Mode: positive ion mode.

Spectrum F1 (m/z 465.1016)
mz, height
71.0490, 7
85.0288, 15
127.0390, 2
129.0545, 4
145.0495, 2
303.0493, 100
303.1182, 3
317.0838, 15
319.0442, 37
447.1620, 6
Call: The ion is C21H21O12+. Class: Flavonoids. Observed at 273 s.
Assigned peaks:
- 71.0490 C4H7O+
- 85.0288 C4H5O2+
- 129.0545 C6H9O3+
- 303.0493 C15H11O7+
- 319.0442 C15H11O8+

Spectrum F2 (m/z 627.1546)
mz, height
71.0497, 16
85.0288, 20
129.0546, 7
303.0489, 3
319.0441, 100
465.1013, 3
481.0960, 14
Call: Likely formula C27H30O17 ([M+H]+, ion C27H31O17+). Class: Flavonoids. Observed at 205 s.
Assigned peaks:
- 71.0497 C4H7O+
- 85.0288 C4H5O2+
- 129.0546 C6H9O3+
- 319.0441 C15H11O8+
- 481.0960 C21H21O13+

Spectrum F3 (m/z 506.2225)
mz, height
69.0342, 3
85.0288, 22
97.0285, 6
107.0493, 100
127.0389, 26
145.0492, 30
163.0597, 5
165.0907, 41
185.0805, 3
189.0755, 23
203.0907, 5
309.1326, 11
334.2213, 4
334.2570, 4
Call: Likely formula C22H32O12 ([M+NH4]+, ion C22H36NO12+). Observed at 216 s.
Assigned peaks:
- 85.0288 C4H5O2+
- 97.0285 C5H5O2+
- 107.0493 C7H7O+
- 127.0389 C6H7O3+
- 145.0492 C6H9O4+
- 163.0597 C6H11O5+
- 165.0907 C10H13O2+
- 189.0755 C8H13O5+
- 203.0907 C9H15O5+
- 309.1326 C16H21O6+

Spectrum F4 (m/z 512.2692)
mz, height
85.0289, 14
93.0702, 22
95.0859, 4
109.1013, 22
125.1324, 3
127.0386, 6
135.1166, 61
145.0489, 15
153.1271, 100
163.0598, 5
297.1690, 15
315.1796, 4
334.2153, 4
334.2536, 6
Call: Likely formula C22H38O12 ([M+NH4]+, ion C22H42NO12+). Class: Prenol lipids. Observed at 203 s.
Assigned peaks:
- 85.0289 C4H5O2+
- 93.0702 C7H9+
- 109.1013 C8H13+
- 127.0386 C6H7O3+
- 135.1166 C10H15+
- 145.0489 C6H9O4+
- 153.1271 C10H17O+
- 163.0598 C6H11O5+

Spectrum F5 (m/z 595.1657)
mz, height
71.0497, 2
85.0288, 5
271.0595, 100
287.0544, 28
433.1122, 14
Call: The ion is C27H31O15+. Observed at 266 s.
Assigned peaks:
- 85.0288 C4H5O2+
- 271.0595 C15H11O5+
- 287.0544 C15H11O6+
- 433.1122 C21H21O10+

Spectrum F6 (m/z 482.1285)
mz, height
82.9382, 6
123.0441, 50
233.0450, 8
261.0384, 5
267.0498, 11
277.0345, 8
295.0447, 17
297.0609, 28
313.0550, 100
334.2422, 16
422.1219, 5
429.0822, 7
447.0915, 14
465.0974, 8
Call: Likely formula C21H20O12 ([M+NH4]+, ion C21H24NO12+). Class: Flavonoids. Observed at 184 s.
Assigned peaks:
- 123.0441 C7H7O2+
- 233.0450 C12H9O5+
- 261.0384 C13H9O6+
- 267.0498 C12H11O7+
- 277.0345 C13H9O7+
- 295.0447 C13H11O8+
- 297.0609 C13H13O8+
- 313.0550 C13H13O9+
- 429.0822 C21H17O10+
- 447.0915 C21H19O11+

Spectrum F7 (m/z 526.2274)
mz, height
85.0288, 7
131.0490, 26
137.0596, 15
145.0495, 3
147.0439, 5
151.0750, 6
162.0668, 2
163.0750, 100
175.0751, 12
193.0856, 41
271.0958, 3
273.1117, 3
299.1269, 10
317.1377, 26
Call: Likely formula C25H32O11 ([M+NH4]+, ion C25H36NO11+). Observed at 238 s.
Possible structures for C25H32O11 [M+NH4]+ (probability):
- 4,7'-Epoxy-3'-methoxy-4',5,9,9'-lignanetetrol 9'-glucoside, COc1cc(C2Oc3c(O)cc(CCCO)cc3C2COC2OC(CO)C(O)C(O)C2O)ccc1O 0.06
- COc1cc(C2Oc3cc(CCCO)ccc3OC2COC2OC(CO)C(O)C(O)C2O)ccc1O (in silico) 0.04
- something else 0.90
Assigned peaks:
- 85.0288 C4H5O2+
- 131.0490 C9H7O+
- 137.0596 C8H9O2+
- 147.0439 C9H7O2+
- 151.0750 C9H11O2+
- 163.0750 C10H11O2+
- 175.0751 C11H11O2+
- 193.0856 C11H13O3+
- 299.1269 C18H19O4+
- 317.1377 C18H21O5+

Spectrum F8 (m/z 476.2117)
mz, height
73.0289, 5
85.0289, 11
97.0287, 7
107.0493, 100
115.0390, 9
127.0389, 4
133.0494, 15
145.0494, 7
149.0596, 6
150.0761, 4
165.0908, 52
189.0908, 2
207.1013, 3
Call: Likely formula C21H30O11 ([M+NH4]+, ion C21H34NO11+). Class: Organooxygen compounds. Observed at 228 s.
Assigned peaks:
- 73.0289 C3H5O2+
- 85.0289 C4H5O2+
- 97.0287 C5H5O2+
- 107.0493 C7H7O+
- 115.0390 C5H7O3+
- 127.0389 C6H7O3+
- 133.0494 C5H9O4+
- 145.0494 C6H9O4+
- 149.0596 C9H9O2+
- 150.0761 C5H12NO4+
- 165.0908 C10H13O2+

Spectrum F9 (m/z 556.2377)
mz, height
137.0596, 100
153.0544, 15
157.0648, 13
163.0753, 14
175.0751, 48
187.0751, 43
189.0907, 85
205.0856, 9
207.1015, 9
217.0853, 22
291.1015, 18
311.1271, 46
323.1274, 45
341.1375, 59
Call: C26H34O12, [M+NH4]+, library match (level 2). SMILES COc1cc(C(O)C2COC(c3ccc(OC4OC(CO)C(O)C(O)C4O)c(OC)c3)C2CO)ccc1O A positional isomer or stereoisomer could give the same spectrum. Compound class: Lignans, neolignans and related compounds / Lignan glycosides. Observed at 228 s.
Assigned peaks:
- 137.0596 C8H9O2+
- 153.0544 C8H9O3+
- 157.0648 C11H9O+
- 163.0753 C10H11O2+
- 175.0751 C11H11O2+
- 187.0751 C12H11O2+
- 189.0907 C12H13O2+
- 205.0856 C12H13O3+
- 207.1015 C12H15O3+
- 217.0853 C13H13O3+
- 291.1015 C19H15O3+

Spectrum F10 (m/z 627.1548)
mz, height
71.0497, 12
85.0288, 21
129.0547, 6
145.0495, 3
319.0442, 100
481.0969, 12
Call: Likely formula C27H30O17 ([M+H]+, ion C27H31O17+). Class: Flavonoids. Observed at 249 s.
Assigned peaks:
- 71.0497 C4H7O+
- 85.0288 C4H5O2+
- 129.0547 C6H9O3+
- 319.0442 C15H11O8+
- 481.0969 C21H21O13+

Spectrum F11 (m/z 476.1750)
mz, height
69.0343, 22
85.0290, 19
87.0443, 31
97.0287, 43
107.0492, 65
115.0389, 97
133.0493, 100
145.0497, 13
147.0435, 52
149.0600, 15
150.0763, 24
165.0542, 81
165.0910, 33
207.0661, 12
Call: The ion is C20H30NO12+. Observed at 223 s.
Assigned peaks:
- 69.0343 C4H5O+
- 85.0290 C4H5O2+
- 87.0443 C4H7O2+
- 97.0287 C5H5O2+
- 107.0492 C7H7O+
- 115.0389 C5H7O3+
- 133.0493 C5H9O4+
- 145.0497 C6H9O4+
- 147.0435 C9H7O2+
- 149.0600 C9H9O2+
- 150.0763 C5H12NO4+
- 165.0542 C9H9O3+
- 165.0910 C10H13O2+
- 207.0661 C11H11O4+

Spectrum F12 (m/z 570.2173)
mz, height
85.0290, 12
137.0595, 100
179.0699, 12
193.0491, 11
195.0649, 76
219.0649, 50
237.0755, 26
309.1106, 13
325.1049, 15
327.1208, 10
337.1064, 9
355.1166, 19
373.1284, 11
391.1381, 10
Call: Likely formula C26H32O13 ([M+NH4]+, ion C26H36NO13+). Class: Lignan glycosides. Observed at 250 s.
Assigned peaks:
- 85.0290 C4H5O2+
- 137.0595 C8H9O2+
- 179.0699 C10H11O3+
- 193.0491 C10H9O4+
- 195.0649 C10H11O4+
- 219.0649 C12H11O4+
- 237.0755 C12H13O5+
- 373.1284 C20H21O7+
- 391.1381 C20H23O8+

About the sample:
Species: Thuja occidentalis
Instrument: Orbitrap Fusion
This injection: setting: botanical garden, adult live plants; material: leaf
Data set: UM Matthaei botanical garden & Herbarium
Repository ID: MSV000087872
